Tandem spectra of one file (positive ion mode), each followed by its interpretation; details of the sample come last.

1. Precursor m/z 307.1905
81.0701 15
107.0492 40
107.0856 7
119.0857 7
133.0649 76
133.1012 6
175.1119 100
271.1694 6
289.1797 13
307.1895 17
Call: Ion formula C18H27O4+; adduct and structure open. Eluted at 8.0 min.
Peak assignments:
  m/z 81.0701 C6H9+
  m/z 107.0492 C7H7O+
  m/z 107.0856 C8H11+
  m/z 119.0857 C9H11+
  m/z 133.0649 C9H9O+
  m/z 133.1012 C10H13+
  m/z 175.1119 C12H15O+
  m/z 271.1694 C18H23O2+ (loss of 2 H2O)
  m/z 289.1797 C18H25O3+ (loss of H2O)
  m/z 307.1895 precursor

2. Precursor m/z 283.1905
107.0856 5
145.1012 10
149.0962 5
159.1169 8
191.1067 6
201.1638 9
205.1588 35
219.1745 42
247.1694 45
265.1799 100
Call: Likely formula C16H26O4 ([M+H]+, ion C16H27O4+). Eluted at 7.8 min.
Peak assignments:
  m/z 107.0856 C8H11+
  m/z 145.1012 C11H13+
  m/z 149.0962 C10H13O+
  m/z 201.1638 C15H21+ (loss of CH6O4)
  m/z 205.1588 C14H21O+ (loss of C2H6O3)
  m/z 219.1745 C15H23O+ (loss of CH2O2 + H2O)
  m/z 247.1694 C16H23O2+ (loss of 2 H2O)
  m/z 265.1799 C16H25O3+ (loss of H2O)

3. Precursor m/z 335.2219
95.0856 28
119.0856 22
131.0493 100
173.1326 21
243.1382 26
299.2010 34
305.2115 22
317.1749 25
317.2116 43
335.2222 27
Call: Ion formula C20H31O4+; adduct and structure open. Eluted at 7.9 min.
Peak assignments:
  m/z 95.0856 C7H11+
  m/z 119.0856 C9H11+
  m/z 131.0493 C9H7O+
  m/z 173.1326 C13H17+
  m/z 299.2010 C20H27O2+ (loss of 2 H2O)
  m/z 305.2115 C19H29O3+ (loss of CH2O)
  m/z 317.2116 C20H29O3+ (loss of H2O)
  m/z 335.2222 precursor

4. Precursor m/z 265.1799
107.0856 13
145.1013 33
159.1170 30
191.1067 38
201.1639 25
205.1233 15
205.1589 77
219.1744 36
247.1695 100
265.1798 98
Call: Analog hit: parthenolide | C=C1C(=O)OC2C1CCC(C)=CCCC1(C)OC21 | [M+H]+ | delta +16.0313 | +CH4. Formula C16H24O3, [M+H]+. The formula is firmer than the structure. Co-elutes with scan 2, which gives this ion as a fragment: possibly formed in the source. Eluted at 7.8 min.
Peak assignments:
  m/z 107.0856 C8H11+
  m/z 145.1013 C11H13+
  m/z 159.1170 C12H15+
  m/z 191.1067 C12H15O2+ (loss of C4H10O)
  m/z 201.1639 C15H21+ (loss of CH2O2 + H2O)
  m/z 205.1233 C13H17O2+ (loss of C3H8O)
  m/z 205.1589 C14H21O+ (loss of C2H4O2)
  m/z 219.1744 C15H23O+ (loss of CH2O2)
  m/z 247.1695 C16H23O2+ (loss of H2O)
  m/z 265.1798 precursor

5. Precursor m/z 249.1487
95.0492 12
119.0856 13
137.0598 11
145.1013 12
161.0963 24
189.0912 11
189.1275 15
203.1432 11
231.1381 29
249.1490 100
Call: Likely formula C15H20O3 ([M+H]+, ion C15H21O3+). Class: Prenol lipids. Eluted at 7.9 min.
Peak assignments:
  m/z 95.0492 C6H7O+
  m/z 119.0856 C9H11+
  m/z 137.0598 C8H9O2+
  m/z 145.1013 C11H13+
  m/z 161.0963 C11H13O+ (loss of C4H8O2)
  m/z 189.0912 C12H13O2+ (loss of C3H8O)
  m/z 189.1275 C13H17O+ (loss of C2H4O2)
  m/z 203.1432 C14H19O+ (loss of CH2O2)
  m/z 231.1381 C15H19O2+ (loss of H2O)
  m/z 249.1490 precursor

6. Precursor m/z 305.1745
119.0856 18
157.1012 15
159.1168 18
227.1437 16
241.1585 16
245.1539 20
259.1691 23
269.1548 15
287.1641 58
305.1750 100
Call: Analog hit: parthenolide | C=C1C(=O)OC2C1CCC(C)=CCCC1(C)OC21 | [M+H]+ | delta +56.0262 | +C3H4O. So [M+H]+ of C18H24O4. The scaffold is a hypothesis. Eluted at 7.8 min.
Peak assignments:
  m/z 119.0856 C9H11+
  m/z 157.1012 C12H13+
  m/z 159.1168 C12H15+
  m/z 227.1437 C16H19O+ (loss of C2H6O3)
  m/z 241.1585 C17H21O+ (loss of CH2O2 + H2O)
  m/z 245.1539 C16H21O2+ (loss of C2H4O2)
  m/z 259.1691 C17H23O2+ (loss of CH2O2)
  m/z 269.1548 C18H21O2+ (loss of 2 H2O)
  m/z 287.1641 C18H23O3+ (loss of H2O)
  m/z 305.1750 precursor

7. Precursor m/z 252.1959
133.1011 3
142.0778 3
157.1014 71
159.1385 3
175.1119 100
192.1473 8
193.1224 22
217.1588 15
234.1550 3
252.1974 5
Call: Ion formula C15H26NO2+; adduct and structure open. Eluted at 7.9 min.
Peak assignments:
  m/z 157.1014 C12H13+ (loss of C3H13NO2)
  m/z 175.1119 C12H15O+ (loss of C3H11NO)
  m/z 193.1224 C12H17O2+ (loss of C3H9N)
  m/z 217.1588 C15H21O+ (loss of H2O + NH3)
  m/z 252.1974 precursor

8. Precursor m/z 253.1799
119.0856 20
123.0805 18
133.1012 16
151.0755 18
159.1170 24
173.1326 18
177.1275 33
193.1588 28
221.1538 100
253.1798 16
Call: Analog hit: Methyl jasmonate | CCC=CCC1C(=O)CCC1CC(=O)OC | [M+H]+ | delta +28.0313 | +C2H4. So [M+H]+ of C15H24O3. Treat the relationship as a lead only. Eluted at 8.2 min.
Peak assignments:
  m/z 119.0856 C9H11+
  m/z 123.0805 C8H11O+
  m/z 133.1012 C10H13+
  m/z 151.0755 C9H11O2+
  m/z 159.1170 C12H15+ (loss of C3H10O3)
  m/z 177.1275 C12H17O+ (loss of C3H8O2)
  m/z 193.1588 C13H21O+ (loss of C2H4O2)
  m/z 221.1538 C14H21O2+ (loss of CH4O)
  m/z 253.1798 precursor

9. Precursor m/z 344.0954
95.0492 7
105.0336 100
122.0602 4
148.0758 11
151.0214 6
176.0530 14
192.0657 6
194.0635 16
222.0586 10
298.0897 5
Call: Likely formula C18H17NO4S ([M+H]+, ion C18H18NO4S+). Eluted at 7.9 min.
Ranked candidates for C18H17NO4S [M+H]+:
  O=C(CSCC(NC(=O)c1ccccc1)C(=O)O)c1ccccc1 (in silico) 21%
  other 79%
Peak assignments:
  m/z 95.0492 C6H7O+
  m/z 105.0336 C7H5O+
  m/z 122.0602 C7H8NO+
  m/z 148.0758 C9H10NO+
  m/z 151.0214 C8H7OS+
  m/z 176.0530 C10H10NS+
  m/z 192.0657 C10H10NO3+
  m/z 194.0635 C10H12NOS+
  m/z 222.0586 C11H12NO2S+
  m/z 298.0897 C17H16NO2S+ (loss of CH2O2)

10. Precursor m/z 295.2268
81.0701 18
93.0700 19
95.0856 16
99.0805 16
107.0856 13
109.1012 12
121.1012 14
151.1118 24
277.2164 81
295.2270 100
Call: Ion formula C18H31O3+; adduct and structure open. Class: Fatty Acyls. Eluted at 8.2 min.
Peak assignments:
  m/z 81.0701 C6H9+
  m/z 93.0700 C7H9+
  m/z 95.0856 C7H11+
  m/z 99.0805 C6H11O+
  m/z 107.0856 C8H11+
  m/z 109.1012 C8H13+
  m/z 121.1012 C9H13+
  m/z 151.1118 C10H15O+
  m/z 277.2164 C18H29O2+ (loss of H2O)
  m/z 295.2270 precursor

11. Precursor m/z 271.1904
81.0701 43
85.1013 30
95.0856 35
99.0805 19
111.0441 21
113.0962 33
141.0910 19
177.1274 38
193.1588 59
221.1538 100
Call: Likely formula C15H26O4 ([M+H]+, ion C15H27O4+). Eluted at 7.8 min.
Peak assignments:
  m/z 81.0701 C6H9+
  m/z 85.1013 C6H13+
  m/z 95.0856 C7H11+
  m/z 99.0805 C6H11O+
  m/z 111.0441 C6H7O2+
  m/z 113.0962 C7H13O+
  m/z 141.0910 C8H13O2+
  m/z 177.1274 C12H17O+ (loss of C3H10O3)
  m/z 193.1588 C13H21O+ (loss of C2H6O3)
  m/z 221.1538 C14H21O2+ (loss of CH6O2)

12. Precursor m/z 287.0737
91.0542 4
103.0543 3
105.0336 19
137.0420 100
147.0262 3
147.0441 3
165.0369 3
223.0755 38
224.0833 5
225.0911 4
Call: Likely formula C16H14O3S ([M+H]+, ion C16H15O3S+). Eluted at 7.8 min.
Peak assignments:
  m/z 105.0336 C7H5O+
  m/z 137.0420 C8H9S+
  m/z 223.0755 C15H11O2+ (loss of CH4OS)
  m/z 225.0911 C15H13O2+ (loss of CH2OS)

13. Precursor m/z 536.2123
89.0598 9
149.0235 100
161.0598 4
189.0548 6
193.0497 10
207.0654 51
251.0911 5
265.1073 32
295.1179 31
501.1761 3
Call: Likely formula C26H30O11 ([M+NH4]+, ion C26H34NO11+). Eluted at 8.0 min.
Peak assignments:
  m/z 89.0598 C4H9O2+
  m/z 149.0235 C8H5O3+
  m/z 189.0548 C11H9O3+
  m/z 193.0497 C10H9O4+
  m/z 207.0654 C11H11O4+
  m/z 251.0911 C13H15O5+
  m/z 265.1073 C14H17O5+
  m/z 295.1179 C15H19O6+

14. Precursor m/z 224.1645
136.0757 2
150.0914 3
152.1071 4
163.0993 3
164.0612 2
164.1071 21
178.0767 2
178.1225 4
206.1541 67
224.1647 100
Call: Likely formula C13H21NO2 ([M+H]+, ion C13H22NO2+). Eluted at 8.2 min.
Peak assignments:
  m/z 150.0914 C9H12NO+ (loss of C4H10O)
  m/z 152.1071 C9H14NO+ (loss of C4H8O)
  m/z 164.1071 C10H14NO+ (loss of C3H8O)
  m/z 178.1225 C11H16NO+ (loss of C2H6O)
  m/z 206.1541 C13H20NO+ (loss of H2O)
  m/z 224.1647 precursor

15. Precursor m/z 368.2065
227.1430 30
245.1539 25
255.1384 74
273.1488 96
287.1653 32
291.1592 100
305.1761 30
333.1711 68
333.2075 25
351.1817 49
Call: Likely formula C19H26O6 ([M+NH4]+, ion C19H30NO6+). Eluted at 7.9 min.
Peak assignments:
  m/z 227.1430 C16H19O+
  m/z 245.1539 C16H21O2+
  m/z 255.1384 C17H19O2+
  m/z 273.1488 C17H21O3+ (loss of C2H9NO3)
  m/z 287.1653 C18H23O3+ (loss of CH7NO3)
  m/z 291.1592 C17H23O4+ (loss of C2H7NO2)

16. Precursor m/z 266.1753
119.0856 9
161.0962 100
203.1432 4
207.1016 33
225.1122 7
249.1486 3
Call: Ion formula C15H24NO3+; adduct and structure open. Eluted at 7.8 min.
Peak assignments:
  m/z 119.0856 C9H11+
  m/z 161.0962 C11H13O+
  m/z 207.1016 C12H15O3+ (loss of C3H9N)

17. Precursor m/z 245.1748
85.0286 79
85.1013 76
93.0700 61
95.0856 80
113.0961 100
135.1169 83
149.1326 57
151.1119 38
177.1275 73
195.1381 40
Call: Likely formula C13H24O4 ([M+H]+, ion C13H25O4+). Eluted at 8.0 min.
Peak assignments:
  m/z 85.0286 C4H5O2+
  m/z 85.1013 C6H13+
  m/z 93.0700 C7H9+
  m/z 95.0856 C7H11+
  m/z 113.0961 C7H13O+
  m/z 135.1169 C10H15+
  m/z 149.1326 C11H17+ (loss of C2H8O4)
  m/z 151.1119 C10H15O+ (loss of C3H10O3)
  m/z 177.1275 C12H17O+ (loss of CH8O3)
  m/z 195.1381 C12H19O2+ (loss of CH6O2)

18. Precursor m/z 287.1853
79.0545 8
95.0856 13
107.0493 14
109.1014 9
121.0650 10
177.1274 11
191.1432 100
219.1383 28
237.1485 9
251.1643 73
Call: Likely formula C15H26O5 ([M+H]+, ion C15H27O5+). Eluted at 7.9 min.
Peak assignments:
  m/z 79.0545 C6H7+
  m/z 95.0856 C7H11+
  m/z 107.0493 C7H7O+
  m/z 109.1014 C8H13+
  m/z 121.0650 C8H9O+
  m/z 177.1274 C12H17O+
  m/z 191.1432 C13H19O+ (loss of C2H8O4)
  m/z 219.1383 C14H19O2+ (loss of CH8O3)
  m/z 237.1485 C14H21O3+ (loss of CH6O2)
  m/z 251.1643 C15H23O3+ (loss of 2 H2O)

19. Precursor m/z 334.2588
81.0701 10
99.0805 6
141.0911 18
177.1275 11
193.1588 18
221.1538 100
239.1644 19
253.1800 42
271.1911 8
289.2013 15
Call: Likely formula C17H32O5 ([M+NH4]+, ion C17H36NO5+). Eluted at 8.1 min.
Peak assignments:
  m/z 81.0701 C6H9+
  m/z 99.0805 C6H11O+
  m/z 141.0911 C8H13O2+
  m/z 177.1275 C12H17O+
  m/z 221.1538 C14H21O2+
  m/z 239.1644 C14H23O3+ (loss of C3H13NO2)
  m/z 253.1800 C15H25O3+ (loss of C2H11NO2)
  m/z 271.1911 C15H27O4+ (loss of C2H9NO)
  m/z 289.2013 C15H29O5+ (loss of C2H7N)

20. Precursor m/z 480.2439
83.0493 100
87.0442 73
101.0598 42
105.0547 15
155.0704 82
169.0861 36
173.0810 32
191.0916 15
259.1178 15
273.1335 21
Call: Likely formula C21H34O11 ([M+NH4]+, ion C21H38NO11+). Class: Carboxylic acids and derivatives. Eluted at 8.0 min.
Peak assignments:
  m/z 83.0493 C5H7O+
  m/z 87.0442 C4H7O2+
  m/z 101.0598 C5H9O2+
  m/z 105.0547 C4H9O3+
  m/z 155.0704 C8H11O3+
  m/z 169.0861 C9H13O3+
  m/z 173.0810 C8H13O4+
  m/z 191.0916 C8H15O5+
  m/z 259.1178 C12H19O6+
  m/z 273.1335 C13H21O6+

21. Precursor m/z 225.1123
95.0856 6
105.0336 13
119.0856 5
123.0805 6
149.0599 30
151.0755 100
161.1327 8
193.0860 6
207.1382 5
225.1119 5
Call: Likely formula C12H16O4 ([M+H]+, ion C12H17O4+). Eluted at 7.9 min.
Peak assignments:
  m/z 95.0856 C7H11+
  m/z 105.0336 C7H5O+
  m/z 119.0856 C9H11+
  m/z 123.0805 C8H11O+
  m/z 149.0599 C9H9O2+ (loss of C3H8O2)
  m/z 151.0755 C9H11O2+ (loss of C3H6O2)
  m/z 193.0860 C11H13O3+ (loss of CH4O)
  m/z 225.1119 precursor

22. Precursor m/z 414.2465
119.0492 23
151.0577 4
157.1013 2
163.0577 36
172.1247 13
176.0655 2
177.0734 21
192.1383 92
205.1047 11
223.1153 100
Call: Best formula C25H35NO2S as [M+H]+; not identified further. Eluted at 8.0 min.
Peak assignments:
  m/z 119.0492 C8H7O+
  m/z 151.0577 C9H11S+
  m/z 163.0577 C10H11S+
  m/z 172.1247 C13H16+•
  m/z 177.0734 C11H13S+
  m/z 192.1383 C12H18NO+
  m/z 205.1047 C13H17S+
  m/z 223.1153 C13H19OS+

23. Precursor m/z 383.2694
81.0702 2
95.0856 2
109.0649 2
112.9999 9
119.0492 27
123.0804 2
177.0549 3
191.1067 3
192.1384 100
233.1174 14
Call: Ion formula C24H35N2O2+; adduct and structure open. Class: Benzene and substituted derivatives. Eluted at 8.0 min.
Peak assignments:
  m/z 119.0492 C8H7O+
  m/z 192.1384 C12H18NO+

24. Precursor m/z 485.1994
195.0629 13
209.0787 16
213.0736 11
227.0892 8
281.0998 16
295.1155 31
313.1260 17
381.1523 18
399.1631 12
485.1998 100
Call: Likely formula C21H34O11 ([M+Na]+, ion C21H34NaO11+). Class: Carboxylic acids and derivatives. Eluted at 8.0 min.
Ranked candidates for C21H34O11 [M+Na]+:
  COC(=O)CC(C)OC(=O)CC(C)OC(=O)CC(C)OC(=O)CC(C)OC(=O)CC(C)O (in silico) 20%
  other 80%
Peak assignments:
  m/z 195.0629 C8H12NaO4+
  m/z 209.0787 C9H14NaO4+
  m/z 213.0736 C8H14NaO5+
  m/z 227.0892 C9H16NaO5+
  m/z 281.0998 C12H18NaO6+
  m/z 295.1155 C13H20NaO6+
  m/z 313.1260 C13H22NaO7+
  m/z 381.1523 C17H26NaO8+
  m/z 399.1631 C17H28NaO9+ (loss of C4H6O2)
  m/z 485.1998 precursor

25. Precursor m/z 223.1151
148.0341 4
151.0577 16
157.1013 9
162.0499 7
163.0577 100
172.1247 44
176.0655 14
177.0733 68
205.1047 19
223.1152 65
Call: Ion formula C13H19OS+; adduct and structure open. Class: Thiophenols. Eluted at 8.0 min.
Peak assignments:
  m/z 151.0577 C9H11S+ (loss of C4H8O)
  m/z 157.1013 C12H13+ (loss of CH6OS)
  m/z 163.0577 C10H11S+ (loss of C3H8O)
  m/z 172.1247 C13H16+•
  m/z 176.0655 C11H12S+•
  m/z 177.0733 C11H13S+ (loss of C2H6O)
  m/z 205.1047 C13H17S+ (loss of H2O)
  m/z 223.1152 precursor

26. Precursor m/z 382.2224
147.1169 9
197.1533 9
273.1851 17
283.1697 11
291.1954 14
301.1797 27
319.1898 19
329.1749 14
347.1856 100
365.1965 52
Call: Likely formula C20H28O6 ([M+NH4]+, ion C20H32NO6+). Eluted at 8.2 min.
Peak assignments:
  m/z 147.1169 C11H15+
  m/z 197.1533 C12H21O2+
  m/z 273.1851 C18H25O2+
  m/z 283.1697 C19H23O2+ (loss of CH9NO4)
  m/z 291.1954 C18H27O3+ (loss of C2H5NO3)
  m/z 301.1797 C19H25O3+ (loss of CH7NO3)
  m/z 319.1898 C19H27O4+ (loss of CH5NO2)
  m/z 329.1749 C20H25O4+ (loss of 2 H2O + NH3)
  m/z 347.1856 C20H27O5+ (loss of H2O + NH3)
  m/z 365.1965 C20H29O6+ (loss of NH3)

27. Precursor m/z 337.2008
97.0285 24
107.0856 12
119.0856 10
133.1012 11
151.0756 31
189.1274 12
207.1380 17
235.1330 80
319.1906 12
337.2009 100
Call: Ion formula C19H29O5+; adduct and structure open. Eluted at 8.0 min.
Peak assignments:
  m/z 97.0285 C5H5O2+
  m/z 107.0856 C8H11+
  m/z 119.0856 C9H11+
  m/z 133.1012 C10H13+
  m/z 151.0756 C9H11O2+
  m/z 189.1274 C13H17O+
  m/z 207.1380 C13H19O2+
  m/z 235.1330 C14H19O3+
  m/z 319.1906 C19H27O4+ (loss of H2O)
  m/z 337.2009 precursor

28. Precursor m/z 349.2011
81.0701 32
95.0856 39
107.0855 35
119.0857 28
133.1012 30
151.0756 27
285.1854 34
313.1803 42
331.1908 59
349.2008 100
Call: Likely formula C20H28O5 ([M+H]+, ion C20H29O5+). Eluted at 8.0 min.
Peak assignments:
  m/z 81.0701 C6H9+
  m/z 95.0856 C7H11+
  m/z 107.0855 C8H11+
  m/z 119.0857 C9H11+
  m/z 133.1012 C10H13+
  m/z 151.0756 C9H11O2+
  m/z 285.1854 C19H25O2+ (loss of CH2O2 + H2O)
  m/z 313.1803 C20H25O3+ (loss of 2 H2O)
  m/z 331.1908 C20H27O4+ (loss of H2O)
  m/z 349.2008 precursor

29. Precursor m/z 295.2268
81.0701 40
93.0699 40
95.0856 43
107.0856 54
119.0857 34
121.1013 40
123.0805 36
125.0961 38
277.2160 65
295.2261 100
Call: Ion formula C18H31O3+; adduct and structure open. Eluted at 7.8 min.
Peak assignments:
  m/z 81.0701 C6H9+
  m/z 93.0699 C7H9+
  m/z 95.0856 C7H11+
  m/z 107.0856 C8H11+
  m/z 119.0857 C9H11+
  m/z 121.1013 C9H13+
  m/z 123.0805 C8H11O+
  m/z 125.0961 C8H13O+
  m/z 277.2160 C18H29O2+ (loss of H2O)
  m/z 295.2261 precursor

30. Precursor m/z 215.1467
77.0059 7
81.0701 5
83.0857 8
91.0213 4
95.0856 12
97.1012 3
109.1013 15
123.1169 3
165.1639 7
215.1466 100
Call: Likely formula C12H22OS ([M+H]+, ion C12H23OS+). Eluted at 8.0 min.
Peak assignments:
  m/z 77.0059 C2H5OS+
  m/z 81.0701 C6H9+
  m/z 83.0857 C6H11+
  m/z 91.0213 C3H7OS+
  m/z 95.0856 C7H11+
  m/z 97.1012 C7H13+
  m/z 109.1013 C8H13+
  m/z 123.1169 C9H15+ (loss of C3H8OS)
  m/z 165.1639 C12H21+ (loss of H2OS)
  m/z 215.1466 precursor

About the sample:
Source given for the study: environmental samples
Instrument: Q Exactive
Study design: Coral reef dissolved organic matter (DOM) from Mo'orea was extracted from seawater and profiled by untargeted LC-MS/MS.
Setting: coral reef, Mo'orea
Method: Q Exactive LC-MS/MS, PPL extract
Material: seawater DOM (PPL extract)
Dataset: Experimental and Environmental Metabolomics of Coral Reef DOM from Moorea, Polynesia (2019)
